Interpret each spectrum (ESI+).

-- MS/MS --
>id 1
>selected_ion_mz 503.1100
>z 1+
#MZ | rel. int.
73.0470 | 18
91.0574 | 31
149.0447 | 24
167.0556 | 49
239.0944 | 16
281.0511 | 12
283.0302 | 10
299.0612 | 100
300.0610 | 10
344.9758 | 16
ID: No annotation. RT 576 s.

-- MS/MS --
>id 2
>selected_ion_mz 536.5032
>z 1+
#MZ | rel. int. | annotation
95.0857 | 4 | C7H11+
252.2685 | 17 | C17H34N+
264.2681 | 100 | C18H34N+
281.2953 | 6 | 
282.2789 | 35 | C18H36NO+
ID: Cer 18:1;O2/16:1, C34H65NO3, [M+H]+; ceramide by its class-specific fragments. RT 608 s.

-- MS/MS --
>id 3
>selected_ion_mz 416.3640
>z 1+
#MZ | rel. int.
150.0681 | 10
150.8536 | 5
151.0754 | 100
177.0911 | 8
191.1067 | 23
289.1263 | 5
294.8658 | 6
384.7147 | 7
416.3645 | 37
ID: Unknown. RT 592 s.

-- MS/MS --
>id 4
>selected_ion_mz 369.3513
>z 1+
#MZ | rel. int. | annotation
81.0700 | 31 | C6H9+
95.0855 | 61 | C7H11+
107.0856 | 16 | C8H11+
109.1011 | 45 | C8H13+
133.1014 | 30 | C10H13+
135.1165 | 40 | C10H15+
147.1169 | 81 | C11H15+
161.1325 | 51 | C12H17+
175.1472 | 14 | 
369.3532 | 100 | precursor
ID: Composition C27H45+; not identified further. Class: Steroids and steroid derivatives. RT 612 s.

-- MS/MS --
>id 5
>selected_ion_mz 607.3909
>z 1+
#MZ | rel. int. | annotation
57.0703 | 14 | C4H9+
129.0585 | 6 | 
266.8387 | 7 | 
319.2500 | 8 | 
327.0780 | 37 | C18H16O4P+
383.1386 | 50 | 
439.2038 | 68 | C26H32O4P+ (loss of C12H24)
495.2668 | 100 | C30H40O4P+ (loss of C8H16)
496.2716 | 10 | 
551.3265 | 15 | C34H48O4P+ (loss of C4H8)
ID: Likely formula C38H55O4P ([M+H]+, ion C38H56O4P+). Class: Organic phosphoric acids and derivatives. RT 633 s.
Chance of each structure for C38H55O4P [M+H]+: CC(C)(C)c1ccc(OP(=O)(Oc2ccc(C(C)(C)C)cc2C(C)(C)C)Oc2ccc(C(C)(C)C)cc2C(C)(C)C)cc1 (in silico) (0.15) | (2-tert-butylphenyl) bis(2,4-ditert-butylphenyl) phosphate, CC(C)(C)c1ccc(OP(=O)(Oc2ccccc2C(C)(C)C)Oc2ccc(C(C)(C)C)cc2C(C)(C)C)c(C(C)(C)C)c1 (0.14) | none of these (0.71)

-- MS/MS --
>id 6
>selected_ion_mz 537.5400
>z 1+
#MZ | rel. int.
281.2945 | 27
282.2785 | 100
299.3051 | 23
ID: Unassigned. RT 646 s.

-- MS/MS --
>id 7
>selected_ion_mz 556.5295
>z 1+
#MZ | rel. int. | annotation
60.0449 | 38 | C2H6NO+
67.0545 | 17 | C5H7+
81.0700 | 24 | C6H9+
83.0857 | 22 | C6H11+
95.0855 | 25 | C7H11+
254.2841 | 17 | C17H36N+
266.2841 | 71 | C18H36N+
272.2581 | 16 | C16H34NO2+
284.2940 | 65 | C18H38NO+
538.5187 | 100 | C34H68NO3+ (loss of H2O)
ID: Likely formula C34H69NO4 ([M+H]+, ion C34H70NO4+). Class: Sphingolipids. RT 584 s.

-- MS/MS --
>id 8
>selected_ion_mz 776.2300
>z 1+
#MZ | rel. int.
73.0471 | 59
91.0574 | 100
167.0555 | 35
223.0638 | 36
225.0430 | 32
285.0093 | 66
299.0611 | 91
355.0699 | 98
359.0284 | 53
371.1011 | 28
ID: No confident match or formula. RT 576 s.

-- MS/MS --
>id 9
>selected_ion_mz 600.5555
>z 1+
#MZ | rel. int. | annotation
60.0448 | 100 | C2H6NO+
202.7847 | 6 | 
252.2685 | 9 | C17H34N+
254.2839 | 6 | C17H36N+
264.2683 | 52 | C18H34N+
265.2523 | 8 | C18H33O+
282.2787 | 98 | C18H36NO+
285.9073 | 6 | 
300.2908 | 39 | C18H38NO2+
582.5431 | 52 | 
ID: Likely formula C36H73NO5 ([M+H]+, ion C36H74NO5+). Class: Sphingolipids. RT 585 s.

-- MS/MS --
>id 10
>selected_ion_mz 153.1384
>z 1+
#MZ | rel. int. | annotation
71.0606 | 2 | C3H7N2+ (loss of C6H10)
95.0604 | 2 | C5H7N2+ (loss of C4H10)
110.0839 | 2 | 
111.0666 | 2 | 
111.0916 | 4 | C6H11N2+ (loss of C3H6)
112.0756 | 2 | 
112.0869 | 2 | 
135.0916 | 2 | 
136.0866 | 2 | 
153.1386 | 100 | precursor
ID: Composition C9H17N2+; not identified further. RT 708 s.

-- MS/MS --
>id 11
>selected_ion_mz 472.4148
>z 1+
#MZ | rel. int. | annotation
81.0702 | 4 | C6H9+
120.8501 | 3 | 
196.0830 | 4 | 
242.9120 | 4 | 
296.8813 | 4 | 
454.4047 | 23 | C31H52NO+ (loss of H2O)
472.4147 | 100 | precursor
ID: Composition C31H54NO2+; not identified further. RT 647 s.
Chance of each structure for C31H53NO2 [M+H]+: CON=C1C(O)CC2C(C)(CCC3C2(C)CCC2(C)C4CC(C)(C)CCC4(C)CCC32C)C1C (0.12) | CC1(C)CCC23CCC4(C)C(CCC5C6(C)CCC(O)(CN)C(C)(C)C6CCC54C)C2C1OC3 (0.11) | none of these (0.77)

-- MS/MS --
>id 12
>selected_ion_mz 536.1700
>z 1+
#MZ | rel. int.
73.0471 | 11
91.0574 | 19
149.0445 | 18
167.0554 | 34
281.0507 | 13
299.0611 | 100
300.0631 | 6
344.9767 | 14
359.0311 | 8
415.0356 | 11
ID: Unassigned. RT 599 s.

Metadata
Sample origin: Mus musculus
Mass spectrometer: Q Exactive
Preparation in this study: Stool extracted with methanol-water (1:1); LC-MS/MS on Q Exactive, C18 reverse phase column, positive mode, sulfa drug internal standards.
Run details: strain: C57BL/6N; sleep: ad libitum; time: pre sleep deprivation; treatment: BBS (control); material: stool; method: C18 reverse phase, positive mode, Q Exactive; latitude and longitude as deposited: 42.06 N, 87.67 W; extract: methanol-water (1:1)
Study: ONR Primary - Stool
Tags: sleep, GNPS, ONR, Stool, Metabolomics
